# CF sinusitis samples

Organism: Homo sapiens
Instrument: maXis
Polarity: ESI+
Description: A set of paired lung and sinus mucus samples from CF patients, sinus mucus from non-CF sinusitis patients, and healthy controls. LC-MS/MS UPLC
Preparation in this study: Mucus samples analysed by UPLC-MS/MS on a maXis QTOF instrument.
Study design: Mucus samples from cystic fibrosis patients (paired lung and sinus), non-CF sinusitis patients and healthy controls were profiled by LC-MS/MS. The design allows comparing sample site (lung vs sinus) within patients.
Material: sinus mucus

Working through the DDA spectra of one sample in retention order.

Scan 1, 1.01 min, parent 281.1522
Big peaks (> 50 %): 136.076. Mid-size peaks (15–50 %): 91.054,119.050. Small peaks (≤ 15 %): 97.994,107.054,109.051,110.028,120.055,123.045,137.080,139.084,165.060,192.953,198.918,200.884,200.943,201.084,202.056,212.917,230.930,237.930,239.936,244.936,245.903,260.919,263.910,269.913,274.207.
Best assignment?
C14H21N2O4+; most likely C14H20N2O4 as [M+H]+. No structure assigned.
Peak assignments: 136.076 C8H10NO+; 123.045 C7H7O2+; 119.050 C8H7O+; 109.051 C3H9O4+; 91.054 C7H7+

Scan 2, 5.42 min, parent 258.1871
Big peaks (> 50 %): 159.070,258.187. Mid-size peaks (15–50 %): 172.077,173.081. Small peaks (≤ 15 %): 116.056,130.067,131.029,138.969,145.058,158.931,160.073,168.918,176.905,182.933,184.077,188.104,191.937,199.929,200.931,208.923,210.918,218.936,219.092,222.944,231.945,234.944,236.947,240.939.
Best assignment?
C17H24NO+; most likely C17H23NO as [M+H]+. No structure assigned. Class: Quinolines and derivatives.
Peak assignments: 258.187 precursor; 172.077 C11H10NO+; 159.070 C10H9NO+•; 130.067 C9H8N+
Candidates for C17H23NO [M+H]+, with the chance of each: 2-n-octyl-4-hydroxyquinoline, CCCCCCCCc1cc(=O)c2ccccc2[nH]1, p=0.29; 2-(4-methylheptyl)-1H-quinolin-4-one, CCCC(C)CCCc1cc(=O)c2ccccc2[nH]1, p=0.17; 2-(5-methylheptyl)-1H-quinolin-4-one, CCC(C)CCCCc1cc(=O)c2ccccc2[nH]1, p=0.12; 2-(6-methylheptyl)-1H-quinolin-4-one, CC(C)CCCCCc1cc(=O)c2ccccc2[nH]1, p=0.05; none of these, p=0.37

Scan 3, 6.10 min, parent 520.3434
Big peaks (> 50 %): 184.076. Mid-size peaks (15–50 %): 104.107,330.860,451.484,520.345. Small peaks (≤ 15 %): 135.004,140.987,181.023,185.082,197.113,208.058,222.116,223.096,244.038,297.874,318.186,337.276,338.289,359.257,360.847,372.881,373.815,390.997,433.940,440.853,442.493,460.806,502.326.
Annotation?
lysophosphatidylcholine; LPC 18:2; C26H50NO7P; [M+H]+. The chain is known only by its carbons and double bonds.
Peak assignments: 520.345 precursor; 337.276 C21H37O3+; 244.038 C9H11NO5P+; 184.076 C12H10NO+; 104.107 C5H14NO+

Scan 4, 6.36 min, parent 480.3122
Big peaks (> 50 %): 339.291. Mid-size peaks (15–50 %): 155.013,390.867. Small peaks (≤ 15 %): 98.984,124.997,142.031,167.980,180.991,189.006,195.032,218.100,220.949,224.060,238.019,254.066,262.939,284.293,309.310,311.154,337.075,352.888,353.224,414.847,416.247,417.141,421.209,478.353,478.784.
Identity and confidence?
Level 3: LPE 18:1 | C23H46NO7P | [M+H]+.
Peak assignments: 353.224 C20H34O3P+; 339.291 C21H39O3+; 224.060 C11H13O3P+•; 180.991 C4H6O6P+; 98.984 H4O4P+

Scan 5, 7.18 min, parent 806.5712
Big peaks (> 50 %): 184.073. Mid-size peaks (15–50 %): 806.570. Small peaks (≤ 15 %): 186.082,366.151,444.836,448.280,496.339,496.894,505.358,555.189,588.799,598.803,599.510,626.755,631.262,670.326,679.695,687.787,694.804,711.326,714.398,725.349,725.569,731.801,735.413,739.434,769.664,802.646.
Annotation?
PC 38:6, C46H80NO8P, [M+H]+; phosphatidylcholine by its class-specific fragments.
Peak assignments: 806.570 precursor; 599.510 C39H67O4+; 184.073 C5H15NO4P+

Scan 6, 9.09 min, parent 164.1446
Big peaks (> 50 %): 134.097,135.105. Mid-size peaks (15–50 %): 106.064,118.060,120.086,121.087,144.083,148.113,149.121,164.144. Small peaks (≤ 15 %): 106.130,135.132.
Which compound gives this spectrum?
C11H18N+; most likely C11H17N as [M+H]+. No structure assigned. Class: Pyridines and derivatives.
Peak assignments: 164.144 precursor; 149.121 C10H15N+•; 148.113 C10H14N+; 135.105 C9H13N+•; 134.097 C9H12N+

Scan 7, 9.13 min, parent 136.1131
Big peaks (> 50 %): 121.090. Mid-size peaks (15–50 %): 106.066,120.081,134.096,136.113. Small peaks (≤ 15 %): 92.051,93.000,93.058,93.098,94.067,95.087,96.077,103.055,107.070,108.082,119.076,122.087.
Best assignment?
Ion formula C9H14N+; adduct and structure open.
Peak assignments: 136.113 precursor; 121.090 C8H11N+•; 120.081 C8H10N+; 108.082 C7H10N+; 106.066 C7H8N+; 95.087 C7H11+; 93.058 C6H7N+•; 92.051 C6H6N+

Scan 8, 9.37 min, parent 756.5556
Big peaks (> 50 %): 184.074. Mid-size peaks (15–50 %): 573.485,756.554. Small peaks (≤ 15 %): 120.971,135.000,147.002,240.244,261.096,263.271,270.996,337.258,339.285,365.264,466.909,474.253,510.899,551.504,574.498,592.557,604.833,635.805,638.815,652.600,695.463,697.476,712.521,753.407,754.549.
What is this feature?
Level 3: PC 34:3 | C42H78NO8P | [M+H]+.
Peak assignments: 551.504 C35H67O4+; 184.074 C5H15NO4P+

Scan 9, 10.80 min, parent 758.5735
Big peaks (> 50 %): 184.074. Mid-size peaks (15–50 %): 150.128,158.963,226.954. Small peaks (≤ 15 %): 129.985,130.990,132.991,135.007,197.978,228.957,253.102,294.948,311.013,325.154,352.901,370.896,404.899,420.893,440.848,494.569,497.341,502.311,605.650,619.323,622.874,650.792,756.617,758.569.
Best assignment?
PC 34:2, C42H80NO8P, [M+H]+; phosphatidylcholine by its class-specific fragments.
Peak assignments: 758.569 precursor; 497.341 C28H50O5P+; 494.569 C34H72N+; 253.102 C20H13+; 184.074 C5H15NO4P+; 150.128 C10H16N+; 130.990 C4H4O3P+

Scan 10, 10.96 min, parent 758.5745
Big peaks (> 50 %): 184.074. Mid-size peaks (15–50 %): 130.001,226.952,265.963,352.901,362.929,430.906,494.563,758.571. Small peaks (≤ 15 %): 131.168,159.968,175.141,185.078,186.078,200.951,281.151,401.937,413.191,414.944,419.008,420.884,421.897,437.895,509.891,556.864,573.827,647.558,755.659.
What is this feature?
[M+H]+ of PC 34:2, C42H80NO8P (rule-based lipid annotation).
Peak assignments: 758.571 precursor; 647.558 C41H76O3P+; 184.074 C5H15NO4P+

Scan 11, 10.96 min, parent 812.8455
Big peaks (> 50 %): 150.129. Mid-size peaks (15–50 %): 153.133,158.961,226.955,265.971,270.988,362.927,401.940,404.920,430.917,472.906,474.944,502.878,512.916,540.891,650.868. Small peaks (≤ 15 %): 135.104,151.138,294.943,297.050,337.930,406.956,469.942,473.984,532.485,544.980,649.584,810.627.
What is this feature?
Not annotated.

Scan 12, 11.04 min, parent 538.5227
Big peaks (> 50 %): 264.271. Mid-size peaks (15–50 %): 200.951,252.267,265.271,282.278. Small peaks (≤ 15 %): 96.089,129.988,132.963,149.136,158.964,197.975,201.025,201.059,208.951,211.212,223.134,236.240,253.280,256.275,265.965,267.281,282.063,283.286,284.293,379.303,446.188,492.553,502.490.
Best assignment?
[M+H]+ of Cer 18:1;O2/16:0, C34H67NO3 (rule-based lipid annotation).
Peak assignments: 264.271 C18H34N+

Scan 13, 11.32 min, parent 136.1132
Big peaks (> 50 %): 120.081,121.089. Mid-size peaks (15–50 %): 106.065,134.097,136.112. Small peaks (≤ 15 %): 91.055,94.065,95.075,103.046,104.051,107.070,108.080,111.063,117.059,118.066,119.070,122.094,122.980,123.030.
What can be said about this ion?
Ion formula C9H14N+; adduct and structure open.
Peak assignments: 136.112 precursor; 121.089 C8H11N+•; 120.081 C8H10N+; 106.065 C7H8N+; 94.065 C6H8N+; 91.055 C7H7+

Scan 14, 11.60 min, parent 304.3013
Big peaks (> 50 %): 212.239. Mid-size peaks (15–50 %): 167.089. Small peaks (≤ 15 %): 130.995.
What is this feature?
Ion formula C21H38N+; adduct and structure open. Class: Benzene and substituted derivatives.
Peak assignments: 212.239 C14H30N+
